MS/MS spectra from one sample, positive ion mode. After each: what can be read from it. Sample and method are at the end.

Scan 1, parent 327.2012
**>25%** 89.0593 [C4H9O2+]; 133.0856 [C6H13O3+]
**<25%** 177.1118 [C8H17O4+]; 327.1989 [C14H31O8+ precursor]; 107.0699 [C4H11O3+]; 134.0889; 90.0625; 87.0436; 281.1551; 151.0962; 283.1746; 239.1487; 130.0860
Call: The ion is C14H31O8+. Retention 2.9 min.

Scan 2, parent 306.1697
**>25%** 306.1694 [C17H24NO4+ precursor]
**<25%** 288.1590 [C17H22NO3+ (loss of H2O)]; 274.1433 [C16H20NO3+ (loss of CH4O)]; 256.1327 [C16H18NO2+ (loss of CH6O2)]; 275.1382; 289.1555; 96.0803 [C6H10N+]; 260.1644 [C16H22NO2+ (loss of CH2O2)]; 262.2159; 274.1057; 228.1376 [C15H18NO+ (loss of C2H6O3)]; 205.0850 [C12H13O3+]; 289.1179; 288.1255
Call: Likely formula C17H23NO4 ([M+H]+, ion C17H24NO4+). Retention 3.2 min.
Structure candidates for C17H23NO4 [M+H]+, most likely first: COC1CC=C2CCN3CCCC4(O)COC(=O)C=C4C23C1 0.21; COC1CC=C2CCN3CCCC4(CO)OC(=O)C=C4C23C1 0.06; CCC1=CC2CC3(OC(=O)C=C13)C1CCC(C(OC)OC)N21 0.04; COC(=O)CCC1CC2=CC(=O)OC23CC1N1CCCCC13 (in silico) 0.03; other 0.66

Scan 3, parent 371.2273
**>25%** 89.0592 [C4H9O2+]; 133.0854 [C6H13O3+]
**<25%** 177.1116 [C8H17O4+]; 134.0887; 107.0698 [C4H11O3+]; 90.0625; 87.0435 [C4H7O2+]; 130.0856; 151.0959; 178.1149
Call: The ion is C16H35O9+. Class: Organooxygen compounds. Retention 3.2 min.

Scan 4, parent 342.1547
**>25%** 282.1328 [C14H20NO5+ (loss of C2H4O2)]; 80.0490 [C5H6N+]; 274.2003; 98.0595 [C5H8NO+]
**<25%** 229.1539; 324.1410; 214.1432 [C11H20NO3+]; 160.0750 [C10H10NO+]; 324.1728; 192.1017 [C11H14NO2+]; 67.0538 [C5H7+]; 158.0804 [C7H12NO3+]; 125.0594 [C7H9O2+]; 250.1067 [C13H16NO4+ (loss of C3H8O3)]; 256.1901; 210.1120 [C11H16NO3+]; 140.0701 [C7H10NO2+]; 184.0600 [C8H10NO4+]
Call: The ion is C16H24NO7+. Retention 3.5 min.

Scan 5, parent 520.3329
**>25%** 133.0856 [C6H13O3+ (*CCOCCOCCO)]; 89.0593 [C4H9O2+ (*CCOCCO)]
**<25%** 177.1118 [C8H17O4+ (*CCOCCOCCOCCO)]; 87.0439 [C4H7O2+]; 107.0699; 502.1693; 131.0700 [C6H11O3+]; 151.0965; 175.0964 [C8H15O4+]; 221.1378 [C10H21O5+ (*CCOCCOCCOCCOCCO)]; 456.1700; 130.0861; 117.0905
Call: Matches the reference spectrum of undecaethylene glycol. Formula C22H46O12, ion [M+NH4]+, structure OCCOCCOCCOCCOCCOCCOCCOCCOCCOCCOCCO. Belongs to Organooxygen compounds. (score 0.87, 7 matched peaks). Retention 3.9 min.

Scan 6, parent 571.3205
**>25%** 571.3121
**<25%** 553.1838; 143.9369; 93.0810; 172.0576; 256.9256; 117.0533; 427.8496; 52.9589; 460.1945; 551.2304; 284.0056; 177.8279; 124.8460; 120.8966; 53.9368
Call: Not annotated. Retention 4.0 min.

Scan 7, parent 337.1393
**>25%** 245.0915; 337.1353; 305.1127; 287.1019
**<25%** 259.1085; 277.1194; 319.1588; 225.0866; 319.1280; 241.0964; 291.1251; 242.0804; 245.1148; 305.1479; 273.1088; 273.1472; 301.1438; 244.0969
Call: Unassigned. Retention 4.3 min.

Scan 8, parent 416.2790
**>25%** 416.2800 [C25H38NO4+ precursor]; 398.2675 [C25H36NO3+ (loss of H2O)]; 274.2156 [C18H28NO+]; 399.2708
**<25%** 190.1584 [C13H20N+]; 380.2568 [C25H34NO2+ (loss of 2 H2O)]; 275.2189; 177.1505; 138.1273 [C9H16N+]; 218.1896 [C15H24N+]; 178.1587 [C12H20N+]; 259.1317; 191.1628; 381.2601; 188.1427; 370.2728; 246.2207; 354.2774
Call: Likely formula C25H37NO4 ([M+H]+, ion C25H38NO4+). Retention 4.7 min.
Structure candidates for C25H37NO4 [M+H]+, most likely first: Cytochrysin B, CC1=CC2C=C(C)C(C)C3C(CC(C)C)NC(=O)C23OC(=O)C=CC(O)CC(C)C1 0.07; Phomacin C, CC1=CC2C=C(C)C(C)C3C(CC(C)C)NC(=O)C23C(=O)C=CC(O)CC(CO)C1 0.05; other 0.88

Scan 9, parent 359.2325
**>25%** 359.2318 [C21H31N2O3+ precursor]; 205.1329 [C12H17N2O+]
**<25%** 135.0799 [C9H11O+]; 149.0956 [C10H13O+]; 161.0956 [C11H13O+]; 164.1064 [C10H14NO+]; 206.1362; 196.1326 [C11H18NO2+]; 133.1007 [C10H13+]; 176.1064 [C11H14NO+]; 178.1221 [C11H16NO+]; 107.0850 [C8H11+]; 122.0959 [C8H12N+]; 251.1381 [C13H19N2O3+]; 341.2211 [C21H29N2O2+ (loss of H2O)]; 160.1117 [C11H14N+]; 312.1950 [C20H26NO2+ (loss of CH5NO)]; 188.1065 [C12H14NO+]
Call: The ion is C21H31N2O3+. Retention 4.7 min.

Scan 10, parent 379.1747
**>25%** 379.1714 [C20H27O7+ precursor]
**<25%** 361.1639 [C20H25O6+ (loss of H2O)]; 315.1578 [C19H23O4+ (loss of CH2O2 + H2O)]; 343.1523 [C20H23O5+ (loss of 2 H2O)]; 361.1251; 333.1678 [C19H25O5+ (loss of CH2O2)]; 333.1337; 301.1427 [C18H21O4+ (loss of C2H6O3)]; 287.1261 [C17H19O4+ (loss of C3H8O3)]; 297.1490; 319.1521 [C18H23O5+ (loss of C2H4O2)]; 273.1099; 347.1596; 315.1221 [C18H19O5+ (loss of C2H8O2)]; 287.1630 [C18H23O3+ (loss of C2H4O4)]; 319.1179; 259.1313 [C16H19O3+]; 347.1121
Call: Likely formula C20H26O7 ([M+H]+, ion C20H27O7+). Retention 4.9 min.

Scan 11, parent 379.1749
**>25%** 379.1720 [C20H27O7+ precursor]
**<25%** 361.1632 [C20H25O6+ (loss of H2O)]; 315.1569 [C19H23O4+ (loss of CH2O2 + H2O)]; 333.1678 [C19H25O5+ (loss of CH2O2)]; 343.1524 [C20H23O5+ (loss of 2 H2O)]; 361.1248; 287.1264 [C17H19O4+ (loss of C3H8O3)]; 301.1415 [C18H21O4+ (loss of C2H6O3)]; 319.1531 [C18H23O5+ (loss of C2H4O2)]; 273.1473 [C17H21O3+]; 333.1324 [C18H21O6+ (loss of C2H6O)]; 297.1461; 245.1158 [C15H17O3+]; 269.1531 [C18H21O2+]; 287.1620; 347.1112; 347.1599; 315.1216 [C18H19O5+ (loss of C2H8O2)]
Call: Likely formula C20H26O7 ([M+H]+, ion C20H27O7+). Retention 5.0 min.

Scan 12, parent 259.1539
**>25%** 125.0956 [C8H13O+]; 259.1528 [C13H23O5+ precursor]; 203.1272 [C10H19O4+ (loss of C3H4O)]; 189.1116 [C9H17O4+ (loss of C4H6O)]; 97.1007 [C7H13+]
**<25%** 171.1011 [C9H15O3+ (loss of C4H8O2)]; 153.0905 [C9H13O2+]; 135.0800 [C9H11O+]; 107.0850 [C8H11+]; 157.1219 [C9H17O2+]; 143.1062 [C8H15O2+]; 83.0851 [C6H11+]; 93.0693; 185.1168; 109.1008; 67.0539
Call: Likely formula C13H22O5 ([M+H]+, ion C13H23O5+). Retention 5.6 min.
Structure candidates for C13H22O5 [M+H]+, most likely first: COC(=O)CCCCCCCC(=O)OCC1CO1 (in silico) 0.05; 9-[(3-methyloxiran-2-yl)methoxy]-9-oxononanoic acid, CC1OC1COC(=O)CCCCCCCC(=O)O 0.04; 10-(oxiran-2-ylmethoxy)-10-oxodecanoic acid, O=C(O)CCCCCCCCC(=O)OCC1CO1 0.03; other 0.88

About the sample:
Source given for the study: environmental samples
Mass spectrometer: LTQ Orbitrap Elite
Sample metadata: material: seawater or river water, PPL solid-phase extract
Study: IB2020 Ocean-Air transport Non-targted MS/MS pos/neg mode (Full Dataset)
